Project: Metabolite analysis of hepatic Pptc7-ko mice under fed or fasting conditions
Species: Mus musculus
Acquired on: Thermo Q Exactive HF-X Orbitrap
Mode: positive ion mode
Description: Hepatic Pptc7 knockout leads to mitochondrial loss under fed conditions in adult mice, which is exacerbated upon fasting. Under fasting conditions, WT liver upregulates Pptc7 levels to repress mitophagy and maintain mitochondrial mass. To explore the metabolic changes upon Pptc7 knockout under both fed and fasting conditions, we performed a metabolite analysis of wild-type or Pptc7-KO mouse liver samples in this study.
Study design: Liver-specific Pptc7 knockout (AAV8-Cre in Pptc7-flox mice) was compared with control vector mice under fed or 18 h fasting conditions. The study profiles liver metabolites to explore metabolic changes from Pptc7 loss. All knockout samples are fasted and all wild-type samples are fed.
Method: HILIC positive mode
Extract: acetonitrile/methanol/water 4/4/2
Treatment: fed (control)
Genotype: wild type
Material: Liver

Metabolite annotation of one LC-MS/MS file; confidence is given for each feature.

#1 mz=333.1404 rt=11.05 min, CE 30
[70.0658,20] <C4H8N+>
[88.0399,37] <C3H6NO2+>
[113.0713,9] <C5H9N2O+>
[114.0553,8] <C5H8NO2+>
[115.0870,45] <C5H11N2O+>
[116.0709,9] <C5H10NO2+>
[134.0449,19] <C4H8NO4+>
[139.0867,6] <C7H11N2O+>
[157.0973,39] <C7H13N2O2+>
[158.0813,44] <C7H12NO3+>
[158.0922,9] <C6H12N3O2+>
[159.0765,20] <C6H11N2O3+>
[175.1078,22] <C7H15N2O3+>
[183.0766,7] <C8H11N2O3+>
[200.1031,17] <C8H14N3O3+>
[201.0871,44] <C8H13N2O4+>
[210.0874,6] <C9H12N3O3+>
[228.0979,6] <C9H14N3O4+>
[273.1193,5] <C10H17N4O5+>
[291.1299,12] <C10H19N4O6+>
[315.1298,13]
[333.1405,100] <C12H21N4O7+ precursor>
What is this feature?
Ion C12H21N4O7+, likely [M+H]+ of C12H20N4O7; structure open. Class: Carboxylic acids and derivatives. (p = 0.97).
Chance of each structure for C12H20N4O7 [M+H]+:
- 0.22 CC(=O)NC(CCCNC(=N)NC(CC(=O)O)C(=O)O)C(=O)O (in silico)
- 0.78 something else

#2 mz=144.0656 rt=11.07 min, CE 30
[55.0186,6] <C3H3O+>
[70.0658,7] <C4H8N+>
[98.0606,100] <C5H8NO+>
[144.0657,24] <C6H10NO3+ precursor>
Annotation?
The ion is C6H10NO3+. May be an in-source fragment. (p = 1.00)

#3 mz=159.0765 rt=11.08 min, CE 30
[70.0659,96] <C4H8N+>
[86.0606,4]
[96.0450,2]
[113.0714,100] <C5H9N2O+>
[114.0553,21] <C5H8NO2+>
[115.0870,11] <C5H11N2O+>
[116.0709,5] <C5H10NO2+>
[141.0659,2]
[142.0500,2]
[159.0766,37] <C6H11N2O3+ precursor>
Best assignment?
The ion is C6H11N2O3+. Class: Carboxylic acids and derivatives. (p = 1.00) Possibly an in-source product of 1.
